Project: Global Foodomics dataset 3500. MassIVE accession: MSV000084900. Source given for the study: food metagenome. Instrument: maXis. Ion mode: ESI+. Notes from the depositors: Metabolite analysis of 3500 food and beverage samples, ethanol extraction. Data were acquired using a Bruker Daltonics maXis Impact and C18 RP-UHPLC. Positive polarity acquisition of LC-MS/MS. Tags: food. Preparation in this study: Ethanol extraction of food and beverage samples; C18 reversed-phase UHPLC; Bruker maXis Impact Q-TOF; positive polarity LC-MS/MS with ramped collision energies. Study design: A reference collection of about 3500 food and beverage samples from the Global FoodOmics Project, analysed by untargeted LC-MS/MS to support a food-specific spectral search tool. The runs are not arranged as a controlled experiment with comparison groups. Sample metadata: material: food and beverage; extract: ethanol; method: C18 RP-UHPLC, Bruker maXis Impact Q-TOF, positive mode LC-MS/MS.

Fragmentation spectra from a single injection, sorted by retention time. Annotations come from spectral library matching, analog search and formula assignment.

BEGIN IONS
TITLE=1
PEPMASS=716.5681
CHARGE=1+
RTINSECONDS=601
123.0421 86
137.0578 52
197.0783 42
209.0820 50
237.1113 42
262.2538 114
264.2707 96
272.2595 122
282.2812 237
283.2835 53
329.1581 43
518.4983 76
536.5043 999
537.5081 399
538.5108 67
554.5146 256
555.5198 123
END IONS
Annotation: Ion C40H78NO9+, likely [M+H]+ of C40H77NO9; structure open. Class: Sphingolipids. Confidence 0.96.
Fragment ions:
- 554.5146 C34H68NO4+ (C6H10O5 lost)
- 536.5043 C34H66NO3+ (C6H12O6 lost)
- 518.4983 C34H64NO2+ (C6H14O7 lost)
- 282.2812 C18H36NO+
- 272.2595 C16H34NO2+
- 264.2707 C18H34N+
- 262.2538 C18H32N+

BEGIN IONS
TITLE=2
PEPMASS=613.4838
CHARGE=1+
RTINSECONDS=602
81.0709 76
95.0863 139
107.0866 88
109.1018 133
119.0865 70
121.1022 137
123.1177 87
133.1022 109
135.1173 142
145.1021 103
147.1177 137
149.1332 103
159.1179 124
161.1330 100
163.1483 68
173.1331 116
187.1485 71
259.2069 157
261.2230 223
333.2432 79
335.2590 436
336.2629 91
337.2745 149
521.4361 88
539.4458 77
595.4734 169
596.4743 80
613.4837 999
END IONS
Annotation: Ion C39H65O5+, likely [M+H]+ of C39H64O5; structure open. Class: Glycerolipids. Confidence 0.96.
Fragment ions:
- 613.4837 C39H65O5+ (precursor)
- 595.4734 C39H63O4+ (H2O lost)
- 539.4458 C36H59O3+ (C3H6O2 lost)
- 521.4361 C36H57O2+ (C3H8O3 lost)
- 337.2745 C21H37O3+
- 335.2590 C21H35O3+
- 333.2432 C21H33O3+
- 261.2230 C18H29O+
- 259.2069 C18H27O+
- 187.1485 C14H19+
- 173.1331 C13H17+
- 163.1483 C12H19+
- 161.1330 C12H17+
- 159.1179 C12H15+
- 149.1332 C11H17+
- 147.1177 C11H15+
- 145.1021 C11H13+
- 135.1173 C10H15+
- 133.1022 C10H13+
- 123.1177 C9H15+
- 121.1022 C9H13+
- 119.0865 C9H11+
- 109.1018 C8H13+
- 107.0866 C8H11+
- 95.0863 C7H11+
- 81.0709 C6H9+

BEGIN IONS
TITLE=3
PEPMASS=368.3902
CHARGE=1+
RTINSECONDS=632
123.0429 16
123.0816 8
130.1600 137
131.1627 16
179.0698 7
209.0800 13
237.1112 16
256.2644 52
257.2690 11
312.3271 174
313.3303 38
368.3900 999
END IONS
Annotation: Ion C24H50NO+, likely [M+H]+ of C24H49NO; structure open. Class: Fatty Acyls. Confidence 0.97.
Chance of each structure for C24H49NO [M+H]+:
- N,N-dibutylhexadecanamide, CCCCCCCCCCCCCCCC(=O)N(CCCC)CCCC 0.29
- CCCCCCCCCCCCCCCC(=O)N(CC(C)C)CC(C)C (in silico) 0.10
- something else 0.61
Fragment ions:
- 368.3900 C24H50NO+ (precursor)
- 312.3271 C20H42NO+ (C4H8 lost)
- 256.2644 C16H34NO+ (C8H16 lost)
- 130.1600 C8H20N+

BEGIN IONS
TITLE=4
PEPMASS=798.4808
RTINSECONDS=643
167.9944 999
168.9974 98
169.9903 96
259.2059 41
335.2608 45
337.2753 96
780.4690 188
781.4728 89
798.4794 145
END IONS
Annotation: Unknown.

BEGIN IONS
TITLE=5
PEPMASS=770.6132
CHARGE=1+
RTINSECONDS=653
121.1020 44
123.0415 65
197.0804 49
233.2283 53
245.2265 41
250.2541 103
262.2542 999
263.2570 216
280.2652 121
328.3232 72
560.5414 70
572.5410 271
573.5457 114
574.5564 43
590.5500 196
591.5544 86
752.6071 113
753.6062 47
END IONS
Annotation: [M+H]+ of HexCer 38:2;O3, C44H83NO9. Confidence 0.97.
Fragment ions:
- 752.6071 C44H82NO8+ (H2O lost)
- 590.5500 C42H70O+•
- 574.5564 C38H72NO2+ (C6H12O7 lost)
- 560.5414 C37H70NO2+
- 328.3232 C20H42NO2+
- 280.2652 C18H34NO+
- 262.2542 C18H32N+
- 250.2541 C17H32N+
- 245.2265 C18H29+
- 233.2283 C17H29+
- 121.1020 C9H13+

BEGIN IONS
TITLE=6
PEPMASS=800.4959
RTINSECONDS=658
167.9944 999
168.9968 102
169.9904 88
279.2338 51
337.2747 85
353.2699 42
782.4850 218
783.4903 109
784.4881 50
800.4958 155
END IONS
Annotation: Not annotated.

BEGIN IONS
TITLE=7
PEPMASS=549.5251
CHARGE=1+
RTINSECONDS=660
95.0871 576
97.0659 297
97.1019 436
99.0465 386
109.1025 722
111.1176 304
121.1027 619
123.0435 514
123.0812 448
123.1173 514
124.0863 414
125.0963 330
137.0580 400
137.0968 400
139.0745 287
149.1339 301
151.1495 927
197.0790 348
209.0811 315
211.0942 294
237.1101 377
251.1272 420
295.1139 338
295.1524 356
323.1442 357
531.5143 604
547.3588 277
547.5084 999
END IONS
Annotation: Precursor ion composition C36H69O3+; no structure assigned.
Fragment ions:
- 531.5143 C36H67O2+ (H2O lost)
- 151.1495 C11H19+
- 149.1339 C11H17+
- 137.0968 C9H13O+
- 125.0963 C8H13O+
- 123.1173 C9H15+
- 121.1027 C9H13+
- 111.1176 C8H15+
- 109.1025 C8H13+
- 97.1019 C7H13+
- 97.0659 C6H9O+
- 95.0871 C7H11+

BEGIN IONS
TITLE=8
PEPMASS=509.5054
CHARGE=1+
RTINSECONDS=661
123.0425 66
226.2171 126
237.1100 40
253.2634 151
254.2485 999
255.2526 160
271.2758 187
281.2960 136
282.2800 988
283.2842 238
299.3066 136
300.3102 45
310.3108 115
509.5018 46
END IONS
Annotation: Ion C32H65N2O2+, likely [M+H]+ of C32H64N2O2; structure open. Class: Fatty Acyls. Confidence 0.94.
Chance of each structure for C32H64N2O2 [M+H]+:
- N-[2-(tetradecanoylamino)ethyl]hexadecanamide, CCCCCCCCCCCCCCCC(=O)NCCNC(=O)CCCCCCCCCCCCC 0.50
- something else 0.50
Fragment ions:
- 509.5018 C32H65N2O2+ (precursor)
- 310.3108 C20H40NO+ (C12H25NO lost)
- 299.3066 C18H39N2O+
- 282.2800 C18H36NO+
- 281.2960 C18H37N2+
- 271.2758 C16H35N2O+
- 254.2485 C16H32NO+
- 226.2171 C14H28NO+

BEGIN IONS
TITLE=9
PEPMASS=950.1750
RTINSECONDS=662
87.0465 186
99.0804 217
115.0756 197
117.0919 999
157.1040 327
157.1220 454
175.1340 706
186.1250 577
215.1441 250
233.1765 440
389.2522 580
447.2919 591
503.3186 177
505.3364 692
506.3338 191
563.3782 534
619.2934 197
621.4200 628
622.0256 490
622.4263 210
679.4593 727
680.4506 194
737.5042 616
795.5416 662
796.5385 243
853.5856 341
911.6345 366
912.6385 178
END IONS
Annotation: Not annotated.

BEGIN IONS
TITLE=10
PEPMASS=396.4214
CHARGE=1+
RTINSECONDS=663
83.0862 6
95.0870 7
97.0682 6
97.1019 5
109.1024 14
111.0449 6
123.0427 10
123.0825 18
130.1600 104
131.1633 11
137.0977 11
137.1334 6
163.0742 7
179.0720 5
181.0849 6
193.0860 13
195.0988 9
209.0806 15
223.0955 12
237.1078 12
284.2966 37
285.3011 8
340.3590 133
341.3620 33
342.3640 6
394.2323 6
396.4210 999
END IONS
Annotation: Ion C26H54NO+, likely [M+H]+ of C26H53NO; structure open. Confidence 0.92.
Chance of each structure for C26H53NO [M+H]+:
- N,N-dibutyloctadecanamide, CCCCCCCCCCCCCCCCCC(=O)N(CCCC)CCCC 0.24
- N,N-bis(2-methylpropyl)octadecanamide, CCCCCCCCCCCCCCCCCC(=O)N(CC(C)C)CC(C)C 0.21
- N,N-di(butan-2-yl)octadecanamide, CCCCCCCCCCCCCCCCCC(=O)N(C(C)CC)C(C)CC 0.04
- something else 0.51
Fragment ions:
- 396.4210 C26H54NO+ (precursor)
- 340.3590 C22H46NO+ (C4H8 lost)
- 284.2966 C18H38NO+ (C8H16 lost)
- 137.1334 C10H17+
- 130.1600 C8H20N+
- 109.1024 C8H13+
- 97.1019 C7H13+
- 95.0870 C7H11+
- 83.0862 C6H11+

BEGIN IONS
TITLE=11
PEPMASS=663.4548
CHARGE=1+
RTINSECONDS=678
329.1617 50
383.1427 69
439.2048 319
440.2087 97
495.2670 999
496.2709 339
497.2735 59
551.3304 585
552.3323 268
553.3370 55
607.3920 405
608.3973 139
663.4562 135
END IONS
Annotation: Putatively Tris(2,4-di-tert-butylphenyl)phosphate (C42H63O4P, [M+H]+): CC(C)(C)c1ccc(OP(=O)(Oc2ccc(C(C)(C)C)cc2C(C)(C)C)Oc2ccc(C(C)(C)C)cc2C(C)(C)C)c(C(C)(C)C)c1.
Fragment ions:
- 663.4562 C42H64O4P+ (precursor)
- 607.3920 C38H56O4P+ (C4H8 lost)
- 551.3304 C34H48O4P+ (C8H16 lost)
- 495.2670 C30H40O4P+ (C12H24 lost)
- 439.2048 C26H32O4P+
- 383.1427 C22H24O4P+

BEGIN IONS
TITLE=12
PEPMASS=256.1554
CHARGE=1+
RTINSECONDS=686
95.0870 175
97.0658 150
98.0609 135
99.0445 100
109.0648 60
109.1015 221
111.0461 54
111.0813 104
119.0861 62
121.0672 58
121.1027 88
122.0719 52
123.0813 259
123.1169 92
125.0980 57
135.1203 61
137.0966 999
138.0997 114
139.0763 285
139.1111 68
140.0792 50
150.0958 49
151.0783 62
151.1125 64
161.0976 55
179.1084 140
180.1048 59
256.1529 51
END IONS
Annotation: The ion is C13H22NO4+. Confidence 0.97.
Fragment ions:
- 179.1084 C11H15O2+ (C2H7NO2 lost)
- 161.0976 C11H13O+ (C2H9NO3 lost)
- 151.1125 C10H15O+ (C3H7NO3 lost)
- 139.0763 C8H11O2+ (C5H11NO2 lost)
- 137.0966 C9H13O+ (C4H9NO3 lost)
- 125.0980 C8H13O+ (C5H9NO3 lost)
- 123.1169 C9H15+ (C4H7NO4 lost)
- 121.1027 C9H13+ (C4H9NO4 lost)
- 119.0861 C9H11+ (C4H11NO4 lost)
- 111.0813 C7H11O+ (C6H11NO3 lost)
- 111.0461 C6H7O2+ (C7H15NO2 lost)
- 109.1015 C8H13+ (C5H9NO4 lost)
- 109.0648 C7H9O+ (C6H13NO3 lost)
- 99.0445 C5H7O2+ (C8H15NO2 lost)
- 98.0609 C5H8NO+ (C8H14O3 lost)
- 97.0658 C6H9O+ (C7H13NO3 lost)
- 95.0870 C7H11+ (C6H11NO4 lost)

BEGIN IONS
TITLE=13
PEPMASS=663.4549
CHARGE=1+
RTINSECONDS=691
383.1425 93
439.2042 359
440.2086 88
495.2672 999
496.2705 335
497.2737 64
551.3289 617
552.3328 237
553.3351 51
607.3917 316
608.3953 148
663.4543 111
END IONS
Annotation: [M+H]+, C42H63O4P, CC(C)(C)c1ccc(OP(=O)(Oc2ccc(C(C)(C)C)cc2C(C)(C)C)Oc2ccc(C(C)(C)C)cc2C(C)(C)C)c(C(C)(C)C)c1, Tris(2,4-di-tert-butylphenyl)phosphate [level 2].
Fragment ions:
- 663.4543 C42H64O4P+ (precursor)
- 607.3917 C38H56O4P+ (C4H8 lost)
- 551.3289 C34H48O4P+ (C8H16 lost)
- 495.2672 C30H40O4P+ (C12H24 lost)
- 439.2042 C26H32O4P+
- 383.1425 C22H24O4P+

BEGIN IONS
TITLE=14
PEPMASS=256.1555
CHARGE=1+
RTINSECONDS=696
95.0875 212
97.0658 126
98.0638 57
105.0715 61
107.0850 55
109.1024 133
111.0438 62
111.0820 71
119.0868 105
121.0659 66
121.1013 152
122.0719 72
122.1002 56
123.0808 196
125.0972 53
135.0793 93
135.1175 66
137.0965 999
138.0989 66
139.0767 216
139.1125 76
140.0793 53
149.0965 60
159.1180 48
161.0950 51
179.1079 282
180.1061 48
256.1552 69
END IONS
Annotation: The ion is C13H22NO4+. Confidence 0.97.
Fragment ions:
- 256.1552 C13H22NO4+ (precursor)
- 179.1079 C11H15O2+ (C2H7NO2 lost)
- 159.1180 C12H15+ (CH7NO4 lost)
- 149.0965 C10H13O+ (C3H9NO3 lost)
- 139.1125 C9H15O+ (C4H7NO3 lost)
- 139.0767 C8H11O2+ (C5H11NO2 lost)
- 137.0965 C9H13O+ (C4H9NO3 lost)
- 135.1175 C10H15+ (C3H7NO4 lost)
- 125.0972 C8H13O+ (C5H9NO3 lost)
- 121.1013 C9H13+ (C4H9NO4 lost)
- 121.0659 C8H9O+ (C5H13NO3 lost)
- 119.0868 C9H11+ (C4H11NO4 lost)
- 111.0820 C7H11O+ (C6H11NO3 lost)
- 111.0438 C6H7O2+ (C7H15NO2 lost)
- 109.1024 C8H13+ (C5H9NO4 lost)
- 105.0715 C8H9+ (C5H13NO4 lost)
- 97.0658 C6H9O+ (C7H13NO3 lost)
- 95.0875 C7H11+ (C6H11NO4 lost)

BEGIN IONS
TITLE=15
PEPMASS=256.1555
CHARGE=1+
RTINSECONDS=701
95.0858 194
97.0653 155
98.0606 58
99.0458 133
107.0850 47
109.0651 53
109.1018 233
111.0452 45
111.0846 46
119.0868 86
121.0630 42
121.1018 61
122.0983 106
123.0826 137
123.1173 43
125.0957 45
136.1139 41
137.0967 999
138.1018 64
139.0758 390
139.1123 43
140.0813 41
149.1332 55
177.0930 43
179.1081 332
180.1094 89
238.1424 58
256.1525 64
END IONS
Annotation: The ion is C13H22NO4+. Confidence 0.97.
Fragment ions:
- 179.1081 C11H15O2+ (C2H7NO2 lost)
- 177.0930 C11H13O2+ (C2H9NO2 lost)
- 149.1332 C11H17+ (C2H5NO4 lost)
- 139.1123 C9H15O+ (C4H7NO3 lost)
- 139.0758 C8H11O2+ (C5H11NO2 lost)
- 137.0967 C9H13O+ (C4H9NO3 lost)
- 136.1139 C9H14N+ (C4H8O4 lost)
- 123.1173 C9H15+ (C4H7NO4 lost)
- 122.0983 C8H12N+ (C5H10O4 lost)
- 121.1018 C9H13+ (C4H9NO4 lost)
- 119.0868 C9H11+ (C4H11NO4 lost)
- 111.0452 C6H7O2+ (C7H15NO2 lost)
- 109.1018 C8H13+ (C5H9NO4 lost)
- 109.0651 C7H9O+ (C6H13NO3 lost)
- 99.0458 C5H7O2+ (C8H15NO2 lost)
- 98.0606 C5H8NO+ (C8H14O3 lost)
- 97.0653 C6H9O+ (C7H13NO3 lost)
- 95.0858 C7H11+ (C6H11NO4 lost)

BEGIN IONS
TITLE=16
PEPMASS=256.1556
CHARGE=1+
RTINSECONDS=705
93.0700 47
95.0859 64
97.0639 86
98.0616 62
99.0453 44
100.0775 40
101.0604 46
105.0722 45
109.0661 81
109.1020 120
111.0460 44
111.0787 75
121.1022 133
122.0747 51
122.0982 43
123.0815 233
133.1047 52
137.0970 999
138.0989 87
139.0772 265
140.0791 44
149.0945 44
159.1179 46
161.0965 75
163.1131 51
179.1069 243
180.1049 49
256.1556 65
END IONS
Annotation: The ion is C13H22NO4+. Confidence 0.97.
Fragment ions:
- 256.1556 C13H22NO4+ (precursor)
- 179.1069 C11H15O2+ (C2H7NO2 lost)
- 163.1131 C11H15O+ (C2H7NO3 lost)
- 161.0965 C11H13O+ (C2H9NO3 lost)
- 159.1179 C12H15+ (CH7NO4 lost)
- 139.0772 C8H11O2+ (C5H11NO2 lost)
- 137.0970 C9H13O+ (C4H9NO3 lost)
- 122.0982 C8H12N+ (C5H10O4 lost)
- 121.1022 C9H13+ (C4H9NO4 lost)
- 111.0460 C6H7O2+ (C7H15NO2 lost)
- 109.1020 C8H13+ (C5H9NO4 lost)
- 109.0661 C7H9O+ (C6H13NO3 lost)
- 101.0604 C5H9O2+ (C8H13NO2 lost)
- 100.0775 C5H10NO+ (C8H12O3 lost)
- 99.0453 C5H7O2+ (C8H15NO2 lost)
- 98.0616 C5H8NO+ (C8H14O3 lost)
- 95.0859 C7H11+ (C6H11NO4 lost)
- 93.0700 C7H9+ (C6H13NO4 lost)

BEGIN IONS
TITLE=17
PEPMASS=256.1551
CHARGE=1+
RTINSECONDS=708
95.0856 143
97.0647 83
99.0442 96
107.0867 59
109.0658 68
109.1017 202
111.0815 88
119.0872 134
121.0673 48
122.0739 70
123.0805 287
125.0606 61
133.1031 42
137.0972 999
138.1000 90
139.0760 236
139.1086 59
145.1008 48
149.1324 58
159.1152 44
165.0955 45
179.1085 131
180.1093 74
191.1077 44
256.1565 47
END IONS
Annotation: The ion is C13H22NO4+. Confidence 0.97.
Fragment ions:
- 256.1565 C13H22NO4+ (precursor)
- 191.1077 C12H15O2+ (CH7NO2 lost)
- 179.1085 C11H15O2+ (C2H7NO2 lost)
- 149.1324 C11H17+ (C2H5NO4 lost)
- 139.0760 C8H11O2+ (C5H11NO2 lost)
- 137.0972 C9H13O+ (C4H9NO3 lost)
- 133.1031 C10H13+ (C3H9NO4 lost)
- 125.0606 C7H9O2+ (C6H13NO2 lost)
- 119.0872 C9H11+ (C4H11NO4 lost)
- 111.0815 C7H11O+ (C6H11NO3 lost)
- 109.1017 C8H13+ (C5H9NO4 lost)
- 109.0658 C7H9O+ (C6H13NO3 lost)
- 107.0867 C8H11+ (C5H11NO4 lost)
- 99.0442 C5H7O2+ (C8H15NO2 lost)
- 97.0647 C6H9O+ (C7H13NO3 lost)
- 95.0856 C7H11+ (C6H11NO4 lost)

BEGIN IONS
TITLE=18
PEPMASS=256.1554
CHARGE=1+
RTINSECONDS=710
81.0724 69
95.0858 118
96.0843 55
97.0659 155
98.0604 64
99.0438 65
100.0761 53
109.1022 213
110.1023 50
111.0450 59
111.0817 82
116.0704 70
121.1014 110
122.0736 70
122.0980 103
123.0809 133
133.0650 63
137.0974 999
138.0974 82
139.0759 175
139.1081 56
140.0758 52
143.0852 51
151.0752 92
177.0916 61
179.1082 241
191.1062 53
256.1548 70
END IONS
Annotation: The ion is C13H22NO4+. Confidence 0.97.
Fragment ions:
- 256.1548 C13H22NO4+ (precursor)
- 179.1082 C11H15O2+ (C2H7NO2 lost)
- 177.0916 C11H13O2+ (C2H9NO2 lost)
- 151.0752 C9H11O2+ (C4H11NO2 lost)
- 139.0759 C8H11O2+ (C5H11NO2 lost)
- 137.0974 C9H13O+ (C4H9NO3 lost)
- 133.0650 C9H9O+ (C4H13NO3 lost)
- 122.0980 C8H12N+ (C5H10O4 lost)
- 121.1014 C9H13+ (C4H9NO4 lost)
- 116.0704 C5H10NO2+ (C8H12O2 lost)
- 111.0817 C7H11O+ (C6H11NO3 lost)
- 111.0450 C6H7O2+ (C7H15NO2 lost)
- 109.1022 C8H13+ (C5H9NO4 lost)
- 100.0761 C5H10NO+ (C8H12O3 lost)
- 99.0438 C5H7O2+ (C8H15NO2 lost)
- 98.0604 C5H8NO+ (C8H14O3 lost)
- 97.0659 C6H9O+ (C7H13NO3 lost)
- 95.0858 C7H11+ (C6H11NO4 lost)

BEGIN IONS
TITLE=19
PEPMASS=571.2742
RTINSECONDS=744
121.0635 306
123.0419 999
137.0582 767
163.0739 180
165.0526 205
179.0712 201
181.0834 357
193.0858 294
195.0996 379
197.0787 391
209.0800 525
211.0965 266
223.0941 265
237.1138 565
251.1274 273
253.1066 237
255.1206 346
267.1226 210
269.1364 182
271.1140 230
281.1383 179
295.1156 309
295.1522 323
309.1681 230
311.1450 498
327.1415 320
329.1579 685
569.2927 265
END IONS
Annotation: Unknown.

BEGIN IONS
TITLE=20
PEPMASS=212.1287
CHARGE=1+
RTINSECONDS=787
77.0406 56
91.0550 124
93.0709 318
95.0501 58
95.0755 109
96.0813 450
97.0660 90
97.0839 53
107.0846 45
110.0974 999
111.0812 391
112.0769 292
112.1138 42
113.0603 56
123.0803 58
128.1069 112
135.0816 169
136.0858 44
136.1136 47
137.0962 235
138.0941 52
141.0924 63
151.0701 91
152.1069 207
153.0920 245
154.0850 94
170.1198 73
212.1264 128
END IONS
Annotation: The ion is C11H18NO3+. Confidence 0.99.
Fragment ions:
- 170.1198 C9H16NO2+ (C2H2O lost)
- 153.0920 C9H13O2+ (C2H5NO lost)
- 152.1069 C9H14NO+ (C2H4O2 lost)
- 141.0924 C8H13O2+ (C3H5NO lost)
- 137.0962 C9H13O+ (C2H5NO2 lost)
- 136.1136 C9H14N+ (C2H4O3 lost)
- 135.0816 C9H11O+ (C2H7NO2 lost)
- 128.1069 C7H14NO+ (C4H4O2 lost)
- 113.0603 C6H9O2+ (C5H9NO lost)
- 112.1138 C7H14N+ (C4H4O3 lost)
- 112.0769 C6H10NO+ (C5H8O2 lost)
- 111.0812 C7H11O+ (C4H7NO2 lost)
- 110.0974 C7H12N+ (C4H6O3 lost)
- 97.0660 C6H9O+ (C5H9NO2 lost)
- 96.0813 C6H10N+ (C5H8O3 lost)
- 95.0501 C6H7O+ (C5H11NO2 lost)
- 93.0709 C7H9+ (C4H9NO3 lost)
- 91.0550 C7H7+ (C4H11NO3 lost)
